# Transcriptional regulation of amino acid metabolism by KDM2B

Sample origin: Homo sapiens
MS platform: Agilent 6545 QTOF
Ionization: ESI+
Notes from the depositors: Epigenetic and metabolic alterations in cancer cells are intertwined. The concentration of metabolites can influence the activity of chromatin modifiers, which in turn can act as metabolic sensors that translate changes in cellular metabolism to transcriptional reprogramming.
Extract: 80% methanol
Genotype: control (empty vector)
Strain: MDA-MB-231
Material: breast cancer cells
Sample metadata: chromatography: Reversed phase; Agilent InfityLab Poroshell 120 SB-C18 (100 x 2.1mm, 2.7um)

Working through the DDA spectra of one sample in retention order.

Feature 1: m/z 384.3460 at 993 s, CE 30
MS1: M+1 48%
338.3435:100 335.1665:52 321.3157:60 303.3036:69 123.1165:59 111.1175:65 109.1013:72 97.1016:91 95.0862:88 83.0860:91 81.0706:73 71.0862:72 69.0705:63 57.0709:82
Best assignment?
C23H46NO3+; most likely C23H45NO3 as [M+H]+. No structure assigned.
Peak assignments: 57.0709 C4H9+ | 69.0705 C5H9+ | 71.0862 C5H11+ | 81.0706 C6H9+ | 83.0860 C6H11+ | 95.0862 C7H11+ | 97.1016 C7H13+ | 109.1013 C8H13+ | 111.1175 C8H15+ | 123.1165 C9H15+ | 321.3157 C22H41O+ (loss of CH5NO2) | 338.3435 C22H44NO+ (loss of CH2O2)
Possible structures for C23H45NO3 [M+H]+ (probability): 0.13 23-amino-23-oxotricosanoic acid, NC(=O)CCCCCCCCCCCCCCCCCCCCCC(=O)O | 0.87 none of these

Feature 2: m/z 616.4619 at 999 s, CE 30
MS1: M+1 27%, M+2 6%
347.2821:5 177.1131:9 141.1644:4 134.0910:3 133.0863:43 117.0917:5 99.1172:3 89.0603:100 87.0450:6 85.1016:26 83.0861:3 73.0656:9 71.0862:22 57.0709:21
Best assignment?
C30H66NO11+; most likely C30H62O11 as [M+NH4]+. No structure assigned.
Peak assignments: 57.0709 C4H9+ | 71.0862 C5H11+ | 73.0656 C4H9O+ | 85.1016 C6H13+ | 87.0450 C4H7O2+ | 89.0603 C4H9O2+ | 117.0917 C6H13O2+ | 133.0863 C6H13O3+ | 177.1131 C8H17O4+
Possible structures for C30H62O11 [M+NH4]+ (probability): 0.46 CCCCCCCCCCOCCOCCOCCOCCOCCOCCOCCOCCOCCOCCO | 0.54 none of these

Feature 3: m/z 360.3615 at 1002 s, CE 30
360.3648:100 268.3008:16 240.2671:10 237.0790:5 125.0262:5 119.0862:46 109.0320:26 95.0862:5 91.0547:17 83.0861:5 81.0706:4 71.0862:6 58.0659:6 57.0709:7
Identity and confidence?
Ion formula C25H46N+; adduct and structure open.
Peak assignments: 57.0709 C4H9+ | 58.0659 C3H8N+ | 71.0862 C5H11+ | 81.0706 C6H9+ | 83.0861 C6H11+ | 91.0547 C7H7+ | 95.0862 C7H11+ | 119.0862 C9H11+ | 268.3008 C18H38N+ (loss of C7H8) | 360.3648 C25H46N+ (precursor)

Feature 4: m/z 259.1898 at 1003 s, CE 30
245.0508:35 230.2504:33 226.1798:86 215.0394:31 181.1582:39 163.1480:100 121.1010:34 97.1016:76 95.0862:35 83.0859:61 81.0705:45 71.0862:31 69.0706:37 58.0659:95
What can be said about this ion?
C14H27O4+; most likely C14H26O4 as [M+H]+. No structure assigned.
Peak assignments: 69.0706 C5H9+ | 71.0862 C5H11+ | 81.0705 C6H9+ | 83.0859 C6H11+ | 95.0862 C7H11+ | 97.1016 C7H13+ | 121.1010 C9H13+ | 163.1480 C12H19+ (loss of C2H8O4)

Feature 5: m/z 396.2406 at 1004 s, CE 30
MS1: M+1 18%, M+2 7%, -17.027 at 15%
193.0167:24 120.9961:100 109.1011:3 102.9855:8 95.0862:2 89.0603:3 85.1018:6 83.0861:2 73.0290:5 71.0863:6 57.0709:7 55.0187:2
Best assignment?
C18H38NO6S+; most likely C18H34O6S as [M+NH4]+. No structure assigned.
Peak assignments: 57.0709 C4H9+ | 71.0863 C5H11+ | 73.0290 C3H5O2+ | 85.1018 C6H13+ | 102.9855 C3H3O2S+ | 120.9961 C3H5O3S+ | 193.0167 C6H9O5S+
Possible structures for C18H34O6S [M+NH4]+ (probability): 0.17 CCCCCCCCCCCCOC(=O)CCS(=O)(=O)CCC(=O)O (in silico) | 0.83 none of these

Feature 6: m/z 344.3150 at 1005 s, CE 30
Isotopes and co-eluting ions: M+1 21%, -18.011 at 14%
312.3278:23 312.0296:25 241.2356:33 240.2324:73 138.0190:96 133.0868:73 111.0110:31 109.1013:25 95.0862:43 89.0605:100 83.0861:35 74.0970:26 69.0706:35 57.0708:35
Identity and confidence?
Ion formula C20H42NO3+; adduct and structure open.
Peak assignments: 57.0708 C4H9+ | 69.0706 C5H9+ | 83.0861 C6H11+ | 95.0862 C7H11+ | 109.1013 C8H13+ | 240.2324 C15H30NO+

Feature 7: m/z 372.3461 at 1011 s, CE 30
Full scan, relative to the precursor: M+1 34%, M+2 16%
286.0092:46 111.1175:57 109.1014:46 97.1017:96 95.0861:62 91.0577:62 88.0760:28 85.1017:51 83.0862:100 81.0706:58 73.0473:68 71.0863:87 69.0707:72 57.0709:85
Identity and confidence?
Ion formula C22H46NO3+; adduct and structure open.
Peak assignments: 57.0709 C4H9+ | 69.0707 C5H9+ | 71.0863 C5H11+ | 81.0706 C6H9+ | 83.0862 C6H11+ | 85.1017 C6H13+ | 95.0861 C7H11+ | 97.1017 C7H13+ | 109.1014 C8H13+ | 111.1175 C8H15+

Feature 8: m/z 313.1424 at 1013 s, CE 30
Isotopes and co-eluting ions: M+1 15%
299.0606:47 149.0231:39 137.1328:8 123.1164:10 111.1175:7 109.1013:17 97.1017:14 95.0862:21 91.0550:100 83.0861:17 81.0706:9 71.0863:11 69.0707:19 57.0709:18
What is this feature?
C19H21O4+; most likely C19H20O4 as [M+H]+. No structure assigned.
Peak assignments: 57.0709 C4H9+ | 69.0707 C5H9+ | 71.0863 C5H11+ | 81.0706 C6H9+ | 83.0861 C6H11+ | 91.0550 C7H7+ | 95.0862 C7H11+ | 97.1017 C7H13+ | 109.1013 C8H13+ | 111.1175 C8H15+ | 123.1164 C9H15+ | 149.0231 C8H5O3+

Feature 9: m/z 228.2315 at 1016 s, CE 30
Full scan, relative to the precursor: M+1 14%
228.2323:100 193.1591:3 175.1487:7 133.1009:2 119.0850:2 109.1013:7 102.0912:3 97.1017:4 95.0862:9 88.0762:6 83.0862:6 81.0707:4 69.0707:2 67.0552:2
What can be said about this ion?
C14H30NO+; most likely C14H29NO as [M+H]+. No structure assigned.
Peak assignments: 67.0552 C5H7+ | 69.0707 C5H9+ | 81.0707 C6H9+ | 83.0862 C6H11+ | 88.0762 C4H10NO+ | 95.0862 C7H11+ | 97.1017 C7H13+ | 102.0912 C5H12NO+ | 109.1013 C8H13+ | 228.2323 C14H30NO+ (precursor)
Possible structures for C14H29NO [M+H]+ (probability): 0.27 2-aminotetradec-3-en-1-ol, CCCCCCCCCCC=CC(N)CO | 0.73 none of these

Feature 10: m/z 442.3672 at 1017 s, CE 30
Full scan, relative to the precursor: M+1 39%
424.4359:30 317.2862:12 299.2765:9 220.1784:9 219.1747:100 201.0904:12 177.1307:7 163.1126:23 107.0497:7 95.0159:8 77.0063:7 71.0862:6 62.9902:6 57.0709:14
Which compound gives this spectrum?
C29H48NO2+; most likely C29H44O2 as [M+NH4]+. No structure assigned. Likely class: Benzene and substituted derivatives.
Peak assignments: 57.0709 C4H9+ | 71.0862 C5H11+ | 107.0497 C7H7O+ | 163.1126 C11H15O+ | 219.1747 C15H23O+
Possible structures for C29H44O2 [M+NH4]+ (probability): 0.14 Antioxidant 702, CC(C)(C)c1cc(Cc2cc(C(C)(C)C)c(O)c(C(C)(C)C)c2)cc(C(C)(C)C)c1O | 0.14 CC(C)(C)c1cc(Cc2cc(C(C)(C)C)cc(C(C)(C)C)c2O)c(O)c(C(C)(C)C)c1 | 0.72 none of these

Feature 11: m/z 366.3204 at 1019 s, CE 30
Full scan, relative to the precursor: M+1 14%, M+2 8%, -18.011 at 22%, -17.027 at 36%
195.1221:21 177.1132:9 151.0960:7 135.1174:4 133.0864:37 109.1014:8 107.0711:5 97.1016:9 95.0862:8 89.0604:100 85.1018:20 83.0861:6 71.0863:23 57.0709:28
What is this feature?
C19H44NO5+; most likely C19H40O5 as [M+NH4]+. No structure assigned.
Peak assignments: 57.0709 C4H9+ | 71.0863 C5H11+ | 83.0861 C6H11+ | 85.1018 C6H13+ | 95.0862 C7H11+ | 97.1016 C7H13+ | 107.0711 C4H11O3+ | 109.1014 C8H13+ | 135.1174 C10H15+ | 151.0960 C6H15O4+
Possible structures for C19H40O5 [M+NH4]+ (probability): 0.50 2-[2-[2-(2-undecoxyethoxy)ethoxy]ethoxy]ethanol, CCCCCCCCCCCOCCOCCOCCOCCO | 0.04 2-[2-[2-[2-(9-methyldecoxy)ethoxy]ethoxy]ethoxy]ethanol, CC(C)CCCCCCCCOCCOCCOCCOCCO | 0.46 none of these

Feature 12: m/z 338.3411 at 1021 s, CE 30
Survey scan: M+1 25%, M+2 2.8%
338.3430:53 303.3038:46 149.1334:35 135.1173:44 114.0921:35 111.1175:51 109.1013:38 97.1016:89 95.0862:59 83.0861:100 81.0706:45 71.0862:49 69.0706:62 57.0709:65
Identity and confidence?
Ion formula C22H44NO+; adduct and structure open.
Peak assignments: 57.0709 C4H9+ | 69.0706 C5H9+ | 71.0862 C5H11+ | 81.0706 C6H9+ | 83.0861 C6H11+ | 95.0862 C7H11+ | 97.1016 C7H13+ | 109.1013 C8H13+ | 111.1175 C8H15+ | 114.0921 C6H12NO+ | 135.1173 C10H15+ | 149.1334 C11H17+ | 338.3430 C22H44NO+ (precursor)
